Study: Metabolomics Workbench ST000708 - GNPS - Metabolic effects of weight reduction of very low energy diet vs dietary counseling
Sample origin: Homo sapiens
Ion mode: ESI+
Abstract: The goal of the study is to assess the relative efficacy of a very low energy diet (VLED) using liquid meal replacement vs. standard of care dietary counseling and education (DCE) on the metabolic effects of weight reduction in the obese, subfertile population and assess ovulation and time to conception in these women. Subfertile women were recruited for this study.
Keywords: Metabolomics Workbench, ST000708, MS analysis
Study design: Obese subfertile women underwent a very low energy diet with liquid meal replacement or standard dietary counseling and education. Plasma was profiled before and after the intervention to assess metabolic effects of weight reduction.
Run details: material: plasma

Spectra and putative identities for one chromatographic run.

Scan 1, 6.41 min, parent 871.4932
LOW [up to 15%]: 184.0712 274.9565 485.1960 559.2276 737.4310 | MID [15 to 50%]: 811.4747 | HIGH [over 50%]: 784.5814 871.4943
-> No annotation.

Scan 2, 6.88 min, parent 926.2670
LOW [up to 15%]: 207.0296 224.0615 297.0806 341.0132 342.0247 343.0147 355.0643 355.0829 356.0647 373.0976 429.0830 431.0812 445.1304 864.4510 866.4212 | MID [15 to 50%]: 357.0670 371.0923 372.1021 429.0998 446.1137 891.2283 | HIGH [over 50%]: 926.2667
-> Unassigned.

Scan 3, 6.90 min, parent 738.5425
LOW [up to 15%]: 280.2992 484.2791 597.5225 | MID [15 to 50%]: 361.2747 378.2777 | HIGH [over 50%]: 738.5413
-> Likely formula C42H76NO7P ([M+H]+, ion C42H77NO7P+). Class: Glycerophospholipids.
Peaks:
280.2992 C19H38N+
361.2747 C23H37O3+
484.2791 C25H43NO6P+
597.5225 C40H69O3+
738.5413 C42H77NO7P+ precursor

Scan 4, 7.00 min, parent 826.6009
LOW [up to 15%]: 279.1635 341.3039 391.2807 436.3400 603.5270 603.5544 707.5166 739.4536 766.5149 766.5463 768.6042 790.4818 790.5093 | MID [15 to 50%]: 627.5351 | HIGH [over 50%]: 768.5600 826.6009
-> Not annotated.

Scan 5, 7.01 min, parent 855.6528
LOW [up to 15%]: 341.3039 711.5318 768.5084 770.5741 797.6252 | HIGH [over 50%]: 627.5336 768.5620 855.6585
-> Unknown.

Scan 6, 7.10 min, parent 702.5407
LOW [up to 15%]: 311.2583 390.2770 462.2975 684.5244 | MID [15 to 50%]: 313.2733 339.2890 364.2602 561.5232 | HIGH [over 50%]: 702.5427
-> Likely formula C39H76NO7P ([M+H]+, ion C39H77NO7P+). Class: Glycerophospholipids.
Peaks:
311.2583 C19H35O3+
313.2733 C19H37O3+
339.2890 C21H39O3+
364.2602 C18H39NO4P+
390.2770 C20H41NO4P+
462.2975 C23H45NO6P+
561.5232 C37H69O3+
702.5427 C39H77NO7P+ precursor

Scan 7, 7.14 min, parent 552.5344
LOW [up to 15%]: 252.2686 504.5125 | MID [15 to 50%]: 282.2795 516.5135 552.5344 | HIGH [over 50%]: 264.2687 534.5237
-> [M+H]+ of Cer 18:1;O2/17:0, C35H69NO3 (rule-based lipid annotation).
Peaks:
252.2686 C17H34N+
264.2687 C18H34N+
282.2795 C18H36NO+
504.5125 C34H66NO+ loss of CH4O2
516.5135 C35H66NO+ loss of 2 H2O
534.5237 C35H68NO2+ loss of H2O
552.5344 C35H70NO3+ precursor

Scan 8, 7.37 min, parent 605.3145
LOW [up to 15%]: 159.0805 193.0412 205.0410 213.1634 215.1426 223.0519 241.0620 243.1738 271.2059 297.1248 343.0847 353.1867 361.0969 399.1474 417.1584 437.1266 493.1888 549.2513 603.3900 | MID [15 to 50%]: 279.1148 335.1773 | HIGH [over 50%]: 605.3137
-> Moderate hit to Bis (2,4-di-tert-butylphenyl) pentaerythritol diphosphite, CC(C)(C)c1ccc(OP2OCC3(CO2)COP(Oc2ccc(C(C)(C)C)cc2C(C)(C)C)OC3)c(C(C)(C)C)c1; C33H50O6P2 as [M+H]+. The formula is firmer than the structure.
Peaks:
159.0805 C11H11O+
213.1634 C16H21+
215.1426 C15H19O+
223.0519 C11H12O3P+
243.1738 C17H23O+
271.2059 C19H27O+
279.1148 C15H20O3P+
335.1773 C19H28O3P+
605.3137 C33H51O6P2+ precursor

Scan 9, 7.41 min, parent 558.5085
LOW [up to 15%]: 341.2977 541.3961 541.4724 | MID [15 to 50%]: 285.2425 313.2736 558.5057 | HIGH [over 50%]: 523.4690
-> Lipid: DG 14:0_16:0 (C33H64O5, [M+NH4]+). The spectrum gives chain length, not branching or attachment site.
Peaks:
285.2425 C17H33O3+
313.2736 C19H37O3+
523.4690 C33H63O4+ loss of H2O + NH3
558.5057 C33H68NO5+ precursor

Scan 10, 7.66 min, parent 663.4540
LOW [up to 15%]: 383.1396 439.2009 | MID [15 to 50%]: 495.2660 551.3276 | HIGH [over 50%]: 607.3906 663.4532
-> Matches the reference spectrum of Tris(2,4-di-tert-butylphenyl)phosphate. Formula C42H63O4P, ion [M+H]+, structure CC(C)(C)c1ccc(OP(=O)(Oc2ccc(C(C)(C)C)cc2C(C)(C)C)Oc2ccc(C(C)(C)C)cc2C(C)(C)C)c(C(C)(C)C)c1. Isomers are not excluded.
Peaks:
383.1396 C22H24O4P+
439.2009 C26H32O4P+
495.2660 C30H40O4P+
551.3276 C34H48O4P+
607.3906 C38H56O4P+ loss of C4H8
663.4532 C42H64O4P+ precursor

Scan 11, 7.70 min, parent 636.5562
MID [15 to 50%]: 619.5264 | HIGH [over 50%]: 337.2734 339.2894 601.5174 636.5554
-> Fragments are those of a diacylglycerol. Mass fits DG 18:1_18:2, C39H70O5, as [M+NH4]+. Double-bond positions are not determined.
Peaks:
337.2734 C21H37O3+
339.2894 C21H39O3+
601.5174 C39H69O4+ loss of H2O + NH3
619.5264 C39H71O5+ loss of NH3
636.5554 C39H74NO5+ precursor

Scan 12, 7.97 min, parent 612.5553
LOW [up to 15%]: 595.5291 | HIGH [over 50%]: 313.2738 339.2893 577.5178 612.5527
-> Lipid: DG 16:0_18:1 (C37H70O5, [M+NH4]+).
Peaks:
313.2738 C19H37O3+
339.2893 C21H39O3+
577.5178 C37H69O4+ loss of H2O + NH3
595.5291 C37H71O5+ loss of NH3
612.5527 C37H74NO5+ precursor

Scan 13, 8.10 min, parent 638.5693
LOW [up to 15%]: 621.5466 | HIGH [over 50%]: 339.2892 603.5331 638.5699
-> [M+NH4]+ of DG 18:1_18:1, C39H72O5 (rule-based lipid annotation). Chain lengths come from the fragments; sn-positions and double-bond positions are open.
Peaks:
339.2892 C21H39O3+
603.5331 C39H71O4+ loss of H2O + NH3
621.5466 C39H73O5+ loss of NH3
638.5699 C39H76NO5+ precursor

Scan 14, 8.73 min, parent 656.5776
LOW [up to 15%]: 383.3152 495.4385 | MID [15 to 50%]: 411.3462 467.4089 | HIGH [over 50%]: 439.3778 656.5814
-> Level 3: TG 36:0 | C39H74O6 | [M+NH4]+. Only the total of carbons and double bonds is known.
Peaks:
383.3152 C23H43O4+
411.3462 C25H47O4+
439.3778 C27H51O4+
467.4089 C29H55O4+
495.4385 C31H59O4+
656.5814 C39H78NO6+ precursor

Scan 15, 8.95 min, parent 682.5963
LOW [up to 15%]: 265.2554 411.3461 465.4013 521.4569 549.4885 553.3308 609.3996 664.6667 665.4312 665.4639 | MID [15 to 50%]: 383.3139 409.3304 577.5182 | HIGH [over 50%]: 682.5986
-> Lipid: TG 38:1 (C41H76O6, [M+NH4]+). Only the total of carbons and double bonds is known.
Peaks:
383.3139 C23H43O4+
409.3304 C25H45O4+
411.3461 C25H47O4+
521.4569 C33H61O4+
549.4885 C35H65O4+
577.5182 C37H69O4+
682.5986 C41H80NO6+ precursor

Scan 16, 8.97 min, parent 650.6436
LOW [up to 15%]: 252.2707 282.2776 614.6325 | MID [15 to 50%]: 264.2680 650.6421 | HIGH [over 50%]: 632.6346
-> ceramide; Cer 18:1;O2/24:0; C42H83NO3; [M+H]+. Double-bond positions are not determined.
Peaks:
264.2680 C18H34N+
282.2776 C18H36NO+
632.6346 C42H82NO2+ loss of H2O
650.6421 C42H84NO3+ precursor

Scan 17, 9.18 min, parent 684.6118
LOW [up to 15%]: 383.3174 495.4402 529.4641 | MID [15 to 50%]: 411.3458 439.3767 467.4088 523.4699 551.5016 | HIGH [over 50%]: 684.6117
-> Lipid: TG 38:0 (C41H78O6, [M+NH4]+).
Peaks:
383.3174 C23H43O4+
411.3458 C25H47O4+
439.3767 C27H51O4+
467.4088 C29H55O4+
495.4402 C31H59O4+
523.4699 C33H63O4+
551.5016 C35H67O4+
684.6117 C41H82NO6+ precursor

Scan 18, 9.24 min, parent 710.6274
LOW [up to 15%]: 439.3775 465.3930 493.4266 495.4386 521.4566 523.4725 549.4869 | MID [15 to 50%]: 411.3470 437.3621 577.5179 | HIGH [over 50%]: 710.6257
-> [M+NH4]+ of TG 40:1, C43H80O6 (rule-based lipid annotation).
Peaks:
411.3470 C25H47O4+
437.3621 C27H49O4+
439.3775 C27H51O4+
465.3930 C29H53O4+
493.4266 C31H57O4+
495.4386 C31H59O4+
521.4566 C33H61O4+
523.4725 C33H63O4+
549.4869 C35H65O4+
577.5179 C37H69O4+
710.6257 C43H84NO6+ precursor

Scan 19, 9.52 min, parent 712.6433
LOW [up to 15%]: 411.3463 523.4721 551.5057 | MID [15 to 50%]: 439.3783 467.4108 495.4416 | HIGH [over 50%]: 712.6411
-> [M+NH4]+ of TG 40:0, C43H82O6 (rule-based lipid annotation).
Peaks:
411.3463 C25H47O4+
439.3783 C27H51O4+
467.4108 C29H55O4+
495.4416 C31H59O4+
523.4721 C33H63O4+
551.5057 C35H67O4+
712.6411 C43H86NO6+ precursor

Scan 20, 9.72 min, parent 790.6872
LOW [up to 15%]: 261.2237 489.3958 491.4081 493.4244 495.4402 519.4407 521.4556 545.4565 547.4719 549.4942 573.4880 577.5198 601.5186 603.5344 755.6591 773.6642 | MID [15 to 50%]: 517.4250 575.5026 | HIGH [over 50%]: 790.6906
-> Lipid: TG 46:3 (C49H88O6, [M+NH4]+). Only the total of carbons and double bonds is known.
Peaks:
489.3958 C31H53O4+
491.4081 C31H55O4+
493.4244 C31H57O4+
495.4402 C31H59O4+
517.4250 C33H57O4+
519.4407 C33H59O4+
521.4556 C33H61O4+
545.4565 C35H61O4+
547.4719 C35H63O4+
573.4880 C37H65O4+
575.5026 C37H67O4+
577.5198 C37H69O4+
601.5186 C39H69O4+
603.5344 C39H71O4+
755.6591 C49H87O5+ loss of H2O + NH3
773.6642 C49H89O6+ loss of NH3
790.6906 C49H92NO6+ precursor

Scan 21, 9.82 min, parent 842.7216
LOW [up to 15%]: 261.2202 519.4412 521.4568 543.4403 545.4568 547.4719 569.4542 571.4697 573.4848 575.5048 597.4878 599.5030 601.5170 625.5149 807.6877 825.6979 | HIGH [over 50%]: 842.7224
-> Level 3: TG 50:5 | C53H92O6 | [M+NH4]+. Only the total of carbons and double bonds is known.
Peaks:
261.2202 C18H29O+
519.4412 C33H59O4+
521.4568 C33H61O4+
543.4403 C35H59O4+
545.4568 C35H61O4+
547.4719 C35H63O4+
569.4542 C37H61O4+
571.4697 C37H63O4+
573.4848 C37H65O4+
575.5048 C37H67O4+
597.4878 C39H65O4+
599.5030 C39H67O4+
601.5170 C39H69O4+
625.5149 C41H69O4+
807.6877 C53H91O5+ loss of H2O + NH3
825.6979 C53H93O6+ loss of NH3
842.7224 C53H96NO6+ precursor

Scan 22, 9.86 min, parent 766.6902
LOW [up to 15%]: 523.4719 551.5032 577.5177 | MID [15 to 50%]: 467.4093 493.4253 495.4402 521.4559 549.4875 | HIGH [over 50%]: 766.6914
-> Level 3: TG 44:1 | C47H88O6 | [M+NH4]+. Only the total of carbons and double bonds is known.
Peaks:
467.4093 C29H55O4+
493.4253 C31H57O4+
495.4402 C31H59O4+
521.4559 C33H61O4+
523.4719 C33H63O4+
549.4875 C35H65O4+
551.5032 C35H67O4+
577.5177 C37H69O4+
766.6914 C47H92NO6+ precursor

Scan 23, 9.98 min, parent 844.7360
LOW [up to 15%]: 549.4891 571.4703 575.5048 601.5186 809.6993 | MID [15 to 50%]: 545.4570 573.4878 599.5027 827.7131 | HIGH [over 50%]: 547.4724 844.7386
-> [M+NH4]+ of TG 50:4, C53H94O6 (rule-based lipid annotation). Sum composition; the individual chains are not resolved.
Peaks:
545.4570 C35H61O4+
547.4724 C35H63O4+
549.4891 C35H65O4+
571.4703 C37H63O4+
573.4878 C37H65O4+
575.5048 C37H67O4+
599.5027 C39H67O4+
601.5186 C39H69O4+
809.6993 C53H93O5+ loss of H2O + NH3
827.7131 C53H95O6+ loss of NH3
844.7386 C53H98NO6+ precursor

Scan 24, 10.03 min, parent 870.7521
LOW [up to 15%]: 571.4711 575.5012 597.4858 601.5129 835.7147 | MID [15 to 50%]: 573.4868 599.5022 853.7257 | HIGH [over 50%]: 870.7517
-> Level 3: TG 52:5 | C55H96O6 | [M+NH4]+. Sum composition; the individual chains are not resolved.
Peaks:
571.4711 C37H63O4+
573.4868 C37H65O4+
575.5012 C37H67O4+
597.4858 C39H65O4+
599.5022 C39H67O4+
835.7147 C55H95O5+ loss of H2O + NH3
853.7257 C55H97O6+ loss of NH3
870.7517 C55H100NO6+ precursor

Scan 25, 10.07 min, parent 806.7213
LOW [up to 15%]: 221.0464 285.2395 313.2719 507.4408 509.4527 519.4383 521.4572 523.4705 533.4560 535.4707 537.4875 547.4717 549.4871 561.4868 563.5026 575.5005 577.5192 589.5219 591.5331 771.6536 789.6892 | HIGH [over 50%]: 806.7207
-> Level 3: TG 47:2 | C50H92O6 | [M+NH4]+. Sum composition; the individual chains are not resolved.
Peaks:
313.2719 C19H37O3+
507.4408 C32H59O4+
519.4383 C33H59O4+
521.4572 C33H61O4+
523.4705 C33H63O4+
533.4560 C34H61O4+
535.4707 C34H63O4+
537.4875 C34H65O4+
547.4717 C35H63O4+
549.4871 C35H65O4+
561.4868 C36H65O4+
563.5026 C36H67O4+
575.5005 C37H67O4+
577.5192 C37H69O4+
589.5219 C38H69O4+
591.5331 C38H71O4+
806.7207 C50H96NO6+ precursor
